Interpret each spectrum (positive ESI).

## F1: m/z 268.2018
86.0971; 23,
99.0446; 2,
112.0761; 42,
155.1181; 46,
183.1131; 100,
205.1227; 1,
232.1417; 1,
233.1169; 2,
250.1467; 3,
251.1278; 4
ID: Ion C14H26N3O2+, likely [M+H]+ of C14H25N3O2; structure open. Confidence 0.96. RT 3.9 min.
Candidates for C14H25N3O2 [M+H]+, with the chance of each: CC(NC(=O)N1CCCCC1)C(=O)N1CCCCC1: 0.32; not listed: 0.68
Fragment ions: 86.0971: C5H12N+; 112.0761: C6H10NO+; 155.1181: C8H15N2O+; 183.1131: C9H15N2O2+

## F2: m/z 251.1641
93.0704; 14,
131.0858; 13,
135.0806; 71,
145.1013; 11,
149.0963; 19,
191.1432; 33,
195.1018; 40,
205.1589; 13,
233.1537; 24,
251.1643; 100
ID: Ion C15H23O3+, likely [M+H]+ of C15H22O3; structure open. Confidence 0.75. RT 4.0 min.
Fragment ions: 93.0704: C7H9+; 131.0858: C10H11+; 135.0806: C9H11O+; 145.1013: C11H13+; 149.0963: C10H13O+; 191.1432: C13H19O+; 195.1018: C11H15O3+; 205.1589: C14H21O+; 233.1537: C15H21O2+; 251.1643: C15H23O3+ (precursor)

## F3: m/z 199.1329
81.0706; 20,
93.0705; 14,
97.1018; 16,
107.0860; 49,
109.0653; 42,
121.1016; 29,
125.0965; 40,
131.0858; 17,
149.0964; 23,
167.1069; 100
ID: Ion C11H19O3+, likely [M+H]+ of C11H18O3; structure open. Confidence 0.82. RT 4.0 min.
Fragment ions: 81.0706: C6H9+; 93.0705: C7H9+; 97.1018: C7H13+; 107.0860: C8H11+; 109.0653: C7H9O+; 121.1016: C9H13+; 125.0965: C8H13O+; 131.0858: C10H11+; 149.0964: C10H13O+; 167.1069: C10H15O2+

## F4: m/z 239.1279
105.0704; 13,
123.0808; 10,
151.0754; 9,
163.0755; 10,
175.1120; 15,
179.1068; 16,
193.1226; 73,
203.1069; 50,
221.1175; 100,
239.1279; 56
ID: Ion C13H19O4+, likely [M+H]+ of C13H18O4; structure open. Confidence 0.80. RT 4.0 min.
Fragment ions: 105.0704: C8H9+; 123.0808: C8H11O+; 151.0754: C9H11O2+; 163.0755: C10H11O2+; 175.1120: C12H15O+; 179.1068: C11H15O2+; 193.1226: C12H17O2+; 203.1069: C13H15O2+; 221.1175: C13H17O3+; 239.1279: C13H19O4+ (precursor)

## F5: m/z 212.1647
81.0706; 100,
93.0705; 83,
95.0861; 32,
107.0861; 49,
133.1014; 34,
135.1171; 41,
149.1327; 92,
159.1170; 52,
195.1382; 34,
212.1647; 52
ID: The ion is C12H22NO2+. Confidence 1.00. RT 4.0 min.
Fragment ions: 81.0706: C6H9+; 93.0705: C7H9+; 95.0861: C7H11+; 107.0861: C8H11+; 133.1014: C10H13+; 135.1171: C10H15+; 149.1327: C11H17+; 159.1170: C12H15+; 195.1382: C12H19O2+; 212.1647: C12H22NO2+ (precursor)

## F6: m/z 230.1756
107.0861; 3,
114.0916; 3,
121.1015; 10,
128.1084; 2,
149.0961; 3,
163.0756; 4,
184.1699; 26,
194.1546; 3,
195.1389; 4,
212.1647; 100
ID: Ion C12H24NO3+, likely [M+H]+ of C12H23NO3; structure open. Confidence 0.95. RT 4.0 min.
Candidates for C12H23NO3 [M+H]+, with the chance of each: 10-(dimethylamino)-10-oxodecanoic acid, CN(C)C(=O)CCCCCCCCC(=O)O (in silico): 0.20; not listed: 0.80
Fragment ions: 121.1015: C9H13+; 184.1699: C11H22NO+; 212.1647: C12H22NO2+

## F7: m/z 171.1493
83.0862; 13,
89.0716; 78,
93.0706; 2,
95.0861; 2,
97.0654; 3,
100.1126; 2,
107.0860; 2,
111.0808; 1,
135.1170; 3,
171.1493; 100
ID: Ion C9H19N2O+, likely [M+H]+ of C9H18N2O; structure open. Confidence 0.92. RT 4.0 min.
Candidates for C9H18N2O [M+H]+, with the chance of each: 2-amino-N-cyclohexylpropanamide, CC(N)C(=O)NC1CCCCC1: 0.06; 2-(methylamino)-N-(1-methylcyclopentyl)acetamide, CNCC(=O)NC1(C)CCCC1: 0.04; 1-Cyclohexyl-3-ethylurea, CCNC(=O)NC1CCCCC1: 0.04; not listed: 0.86
Fragment ions: 83.0862: C6H11+; 89.0716: C3H9N2O+; 171.1493: C9H19N2O+ (precursor)

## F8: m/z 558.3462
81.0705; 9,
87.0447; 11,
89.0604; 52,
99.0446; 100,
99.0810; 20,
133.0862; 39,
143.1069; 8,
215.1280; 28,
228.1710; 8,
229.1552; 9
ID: Ion C25H52NO12+, likely [M+NH4]+ of C25H48O12; structure open. Confidence 0.96. RT 4.0 min.
Fragment ions: 81.0705: C6H9+; 87.0447: C4H7O2+; 89.0604: C4H9O2+; 99.0446: C5H7O2+; 99.0810: C6H11O+; 133.0862: C6H13O3+; 143.1069: C8H15O2+; 215.1280: C11H19O4+

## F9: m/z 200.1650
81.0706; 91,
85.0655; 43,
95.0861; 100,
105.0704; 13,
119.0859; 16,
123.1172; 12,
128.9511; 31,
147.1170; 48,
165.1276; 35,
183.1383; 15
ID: The ion is C11H22NO2+. Confidence 0.96. RT 4.0 min.
Fragment ions: 81.0706: C6H9+; 85.0655: C5H9O+; 95.0861: C7H11+; 105.0704: C8H9+; 119.0859: C9H11+; 123.1172: C9H15+; 147.1170: C11H15+; 165.1276: C11H17O+; 183.1383: C11H19O2+

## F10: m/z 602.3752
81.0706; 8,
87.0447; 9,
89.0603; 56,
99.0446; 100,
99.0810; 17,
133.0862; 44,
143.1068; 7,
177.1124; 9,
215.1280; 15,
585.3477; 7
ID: Ion C27H56NO13+, likely [M+NH4]+ of C27H52O13; structure open. Confidence 1.00. RT 4.1 min.
Fragment ions: 81.0706: C6H9+; 87.0447: C4H7O2+; 89.0603: C4H9O2+; 99.0446: C5H7O2+; 99.0810: C6H11O+; 133.0862: C6H13O3+; 143.1068: C8H15O2+; 177.1124: C8H17O4+; 215.1280: C11H19O4+

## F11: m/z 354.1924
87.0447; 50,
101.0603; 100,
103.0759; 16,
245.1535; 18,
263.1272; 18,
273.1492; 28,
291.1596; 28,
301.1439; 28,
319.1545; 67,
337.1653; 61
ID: Ion C18H28NO6+, likely [M+NH4]+ of C18H24O6; structure open. Confidence 0.91. RT 4.1 min.
Fragment ions: 87.0447: C4H7O2+; 101.0603: C5H9O2+; 103.0759: C5H11O2+; 273.1492: C17H21O3+; 291.1596: C17H23O4+; 301.1439: C18H21O4+; 319.1545: C18H23O5+; 337.1653: C18H25O6+

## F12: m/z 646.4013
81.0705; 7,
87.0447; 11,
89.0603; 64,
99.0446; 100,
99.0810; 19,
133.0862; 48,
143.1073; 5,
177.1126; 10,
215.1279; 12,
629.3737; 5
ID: Ion C29H60NO14+, likely [M+NH4]+ of C29H56O14; structure open. Confidence 0.98. RT 4.1 min.
Candidates for C29H56O14 [M+NH4]+, with the chance of each: C#CCOCCOCCOCCOCCOCCOCCOCCOCCOCCOCCOCCOCCOCCO: 0.21; not listed: 0.79
Fragment ions: 81.0705: C6H9+; 87.0447: C4H7O2+; 89.0603: C4H9O2+; 99.0446: C5H7O2+; 99.0810: C6H11O+; 133.0862: C6H13O3+; 143.1073: C8H15O2+; 177.1126: C8H17O4+; 215.1279: C11H19O4+

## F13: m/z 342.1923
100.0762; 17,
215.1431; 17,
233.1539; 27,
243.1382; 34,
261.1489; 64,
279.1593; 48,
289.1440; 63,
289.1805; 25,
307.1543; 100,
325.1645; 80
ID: Ion C17H28NO6+, likely [M+NH4]+ of C17H24O6; structure open. Confidence 0.96. RT 4.1 min.
Fragment ions: 215.1431: C15H19O+; 233.1539: C15H21O2+; 243.1382: C16H19O2+; 261.1489: C16H21O3+; 279.1593: C16H23O4+; 289.1440: C17H21O4+; 307.1543: C17H23O5+

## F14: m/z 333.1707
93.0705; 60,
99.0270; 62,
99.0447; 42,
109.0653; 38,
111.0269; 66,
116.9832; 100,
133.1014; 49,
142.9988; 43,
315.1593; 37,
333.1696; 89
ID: The ion is C19H25O5+. Confidence 1.00. RT 4.1 min.
Fragment ions: 93.0705: C7H9+; 99.0447: C5H7O2+; 109.0653: C7H9O+; 116.9832: C3HO5+; 133.1014: C10H13+; 142.9988: C5H3O5+; 315.1593: C19H23O4+; 333.1696: C19H25O5+ (precursor)

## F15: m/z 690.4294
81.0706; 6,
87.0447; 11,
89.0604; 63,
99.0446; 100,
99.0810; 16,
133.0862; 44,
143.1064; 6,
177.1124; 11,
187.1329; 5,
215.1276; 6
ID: Ion C31H64NO15+, likely [M+NH4]+ of C31H60O15; structure open. Class: Organooxygen compounds. Confidence 0.99. RT 4.1 min.
Candidates for C31H60O15 [M+NH4]+, with the chance of each: C#CCOCCOCCOCCOCCOCCOCCOCCOCCOCCOCCOCCOCCOCCOCCO: 0.19; C=CC(=O)OCCOCCOCCOCCOCCOCCOCCOCCOCCOCCOCCOCCOCCOCC: 0.06; not listed: 0.75
Fragment ions: 81.0706: C6H9+; 87.0447: C4H7O2+; 89.0604: C4H9O2+; 99.0446: C5H7O2+; 99.0810: C6H11O+; 133.0862: C6H13O3+; 143.1064: C8H15O2+; 177.1124: C8H17O4+; 187.1329: C10H19O3+

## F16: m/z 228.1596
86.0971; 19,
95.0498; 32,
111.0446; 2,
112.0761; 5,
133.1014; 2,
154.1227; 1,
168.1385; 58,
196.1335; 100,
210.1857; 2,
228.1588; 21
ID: Ion C12H22NO3+, likely [M+H]+ of C12H21NO3; structure open. Confidence 0.75. RT 4.1 min.
Fragment ions: 86.0971: C5H12N+; 95.0498: C6H7O+; 112.0761: C6H10NO+; 168.1385: C10H18NO+; 196.1335: C11H18NO2+; 228.1588: C12H22NO3+ (precursor)

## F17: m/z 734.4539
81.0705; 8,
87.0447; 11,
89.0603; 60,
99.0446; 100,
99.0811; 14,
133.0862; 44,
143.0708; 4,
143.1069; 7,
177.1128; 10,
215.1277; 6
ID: Ion C33H68NO16+, likely [M+NH4]+ of C33H64O16; structure open. Confidence 0.97. RT 4.1 min.
Fragment ions: 81.0705: C6H9+; 87.0447: C4H7O2+; 89.0603: C4H9O2+; 99.0446: C5H7O2+; 99.0811: C6H11O+; 133.0862: C6H13O3+; 143.1069: C8H15O2+; 177.1128: C8H17O4+; 215.1277: C11H19O4+

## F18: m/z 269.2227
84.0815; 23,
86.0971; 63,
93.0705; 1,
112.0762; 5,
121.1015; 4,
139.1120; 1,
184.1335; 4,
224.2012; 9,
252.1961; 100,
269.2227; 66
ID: The ion is C15H29N2O2+. Confidence 0.98. RT 4.1 min.
Fragment ions: 84.0815: C5H10N+; 86.0971: C5H12N+; 112.0762: C6H10NO+; 121.1015: C9H13+; 184.1335: C10H18NO2+; 224.2012: C14H26NO+; 252.1961: C15H26NO2+; 269.2227: C15H29N2O2+ (precursor)

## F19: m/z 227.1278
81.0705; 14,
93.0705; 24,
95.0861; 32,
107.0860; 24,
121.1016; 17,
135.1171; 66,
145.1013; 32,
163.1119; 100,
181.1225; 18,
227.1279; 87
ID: Ion C12H19O4+, likely [M+H]+ of C12H18O4; structure open. Confidence 0.91. RT 4.1 min.
Fragment ions: 81.0705: C6H9+; 93.0705: C7H9+; 95.0861: C7H11+; 107.0860: C8H11+; 121.1016: C9H13+; 135.1171: C10H15+; 145.1013: C11H13+; 163.1119: C11H15O+; 181.1225: C11H17O2+; 227.1279: C12H19O4+ (precursor)

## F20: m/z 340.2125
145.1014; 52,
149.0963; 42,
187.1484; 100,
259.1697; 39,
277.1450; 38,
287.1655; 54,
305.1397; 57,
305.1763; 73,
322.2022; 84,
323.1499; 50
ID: Best ion formula, uncertain: C18H30NO5+. Confidence 0.63. RT 4.2 min.
Fragment ions: 145.1014: C11H13+; 149.0963: C10H13O+; 187.1484: C14H19+; 259.1697: C17H23O2+; 277.1450: C16H21O4+; 287.1655: C18H23O3+; 305.1763: C18H25O4+; 322.2022: C18H28NO4+

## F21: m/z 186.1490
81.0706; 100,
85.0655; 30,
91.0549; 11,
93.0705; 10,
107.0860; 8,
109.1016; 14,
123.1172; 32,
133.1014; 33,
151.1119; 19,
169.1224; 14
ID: The ion is C10H20NO2+. Confidence 1.00. RT 4.2 min.
Fragment ions: 81.0706: C6H9+; 85.0655: C5H9O+; 91.0549: C7H7+; 93.0705: C7H9+; 107.0860: C8H11+; 109.1016: C8H13+; 123.1172: C9H15+; 133.1014: C10H13+; 151.1119: C10H15O+; 169.1224: C10H17O2+

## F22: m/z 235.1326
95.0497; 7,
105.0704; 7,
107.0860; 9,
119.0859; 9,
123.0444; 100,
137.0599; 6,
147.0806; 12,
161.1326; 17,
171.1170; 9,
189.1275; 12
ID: The ion is C14H19O3+. Confidence 1.00. RT 4.2 min.
Fragment ions: 95.0497: C6H7O+; 105.0704: C8H9+; 107.0860: C8H11+; 119.0859: C9H11+; 123.0444: C7H7O2+; 137.0599: C8H9O2+; 147.0806: C10H11O+; 161.1326: C12H17+; 171.1170: C13H15+; 189.1275: C13H17O+

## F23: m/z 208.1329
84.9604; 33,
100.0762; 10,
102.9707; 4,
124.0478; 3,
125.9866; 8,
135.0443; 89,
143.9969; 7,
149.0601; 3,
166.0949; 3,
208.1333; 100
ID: The ion is C12H18NO2+. Confidence 1.00. RT 4.2 min.
Fragment ions: 100.0762: C5H10NO+; 135.0443: C8H7O2+; 208.1333: C12H18NO2+ (precursor)

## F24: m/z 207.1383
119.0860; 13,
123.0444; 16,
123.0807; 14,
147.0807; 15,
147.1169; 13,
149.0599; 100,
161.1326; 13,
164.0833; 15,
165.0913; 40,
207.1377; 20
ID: The ion is C13H19O2+. Confidence 1.00. RT 4.2 min.
Fragment ions: 119.0860: C9H11+; 123.0444: C7H7O2+; 123.0807: C8H11O+; 147.0807: C10H11O+; 147.1169: C11H15+; 149.0599: C9H9O2+; 161.1326: C12H17+; 164.0833: C10H12O2+•; 165.0913: C10H13O2+; 207.1377: C13H19O2+ (precursor)

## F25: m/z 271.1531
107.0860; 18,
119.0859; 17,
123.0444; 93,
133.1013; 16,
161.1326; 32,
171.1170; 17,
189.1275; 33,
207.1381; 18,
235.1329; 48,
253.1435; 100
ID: Ion C14H23O5+, likely [M+H]+ of C14H22O5; structure open. Confidence 0.99. RT 4.2 min.
Fragment ions: 107.0860: C8H11+; 119.0859: C9H11+; 123.0444: C7H7O2+; 133.1013: C10H13+; 161.1326: C12H17+; 171.1170: C13H15+; 189.1275: C13H17O+; 207.1381: C13H19O2+; 235.1329: C14H19O3+; 253.1435: C14H21O4+

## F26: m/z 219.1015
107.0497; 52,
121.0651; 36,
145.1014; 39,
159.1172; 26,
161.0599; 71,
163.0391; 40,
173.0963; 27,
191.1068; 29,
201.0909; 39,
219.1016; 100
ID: The ion is C13H15O3+. Confidence 1.00. RT 4.2 min.
Fragment ions: 107.0497: C7H7O+; 121.0651: C8H9O+; 145.1014: C11H13+; 161.0599: C10H9O2+; 163.0391: C9H7O3+; 173.0963: C12H13O+; 191.1068: C12H15O2+; 201.0909: C13H13O2+; 219.1016: C13H15O3+ (precursor)

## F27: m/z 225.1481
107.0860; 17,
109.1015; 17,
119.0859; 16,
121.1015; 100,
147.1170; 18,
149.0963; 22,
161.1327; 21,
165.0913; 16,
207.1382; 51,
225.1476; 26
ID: Ion C13H21O3+, likely [M+H]+ of C13H20O3; structure open. Confidence 0.91. RT 4.3 min.
Fragment ions: 107.0860: C8H11+; 109.1015: C8H13+; 119.0859: C9H11+; 121.1015: C9H13+; 147.1170: C11H15+; 149.0963: C10H13O+; 161.1327: C12H17+; 165.0913: C10H13O2+; 207.1382: C13H19O2+; 225.1476: C13H21O3+ (precursor)

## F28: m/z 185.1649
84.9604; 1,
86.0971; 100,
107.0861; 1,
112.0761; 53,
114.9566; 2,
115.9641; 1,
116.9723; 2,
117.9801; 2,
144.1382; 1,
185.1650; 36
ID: The ion is C10H21N2O+. Confidence 1.00. RT 4.3 min.
Fragment ions: 86.0971: C5H12N+; 112.0761: C6H10NO+; 185.1650: C10H21N2O+ (precursor)

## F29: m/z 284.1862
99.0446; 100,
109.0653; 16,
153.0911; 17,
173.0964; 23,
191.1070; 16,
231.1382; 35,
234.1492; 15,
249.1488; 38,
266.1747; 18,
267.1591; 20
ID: The ion is C15H26NO4+. Confidence 1.00. RT 4.3 min.
Fragment ions: 99.0446: C5H7O2+; 109.0653: C7H9O+; 153.0911: C9H13O2+; 173.0964: C12H13O+; 191.1070: C12H15O2+; 231.1382: C15H19O2+; 234.1492: C14H20NO2+; 249.1488: C15H21O3+; 267.1591: C15H23O4+

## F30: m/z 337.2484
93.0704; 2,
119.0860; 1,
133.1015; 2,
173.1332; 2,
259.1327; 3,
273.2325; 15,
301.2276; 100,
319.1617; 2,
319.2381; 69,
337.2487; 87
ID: Ion C19H33N2O3+, likely [M+H]+ of C19H32N2O3; structure open. Confidence 0.75. RT 4.3 min.
Candidates for C19H32N2O3 [M+H]+, with the chance of each: CCCCCC(O)C=CC1C2CC(NN2)C1C=CCCCC(=O)O: 0.27; 11-hydroxy-4-(1H-pyrrol-2-ylamino)pentadec-2-enoic acid, CCCCC(O)CCCCCCC(C=CC(=O)O)Nc1ccc[nH]1: 0.09; 8-(5-octyl-2-oxoimidazol-4-yl)octanoic acid, CCCCCCCCC1=NC(=O)N=C1CCCCCCCC(=O)O: 0.06; not listed: 0.58
Fragment ions: 273.2325: C18H29N2+; 301.2276: C19H29N2O+; 319.2381: C19H31N2O2+; 337.2487: C19H33N2O3+ (precursor)

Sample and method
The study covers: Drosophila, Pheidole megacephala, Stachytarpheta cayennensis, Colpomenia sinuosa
Instrument: Q Exactive
Method: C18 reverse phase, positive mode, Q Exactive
Material: seawater dissolved organic matter
Latitude and longitude as deposited: 21.64 N, 158.07 W
Extract: methanol (100%)
Study: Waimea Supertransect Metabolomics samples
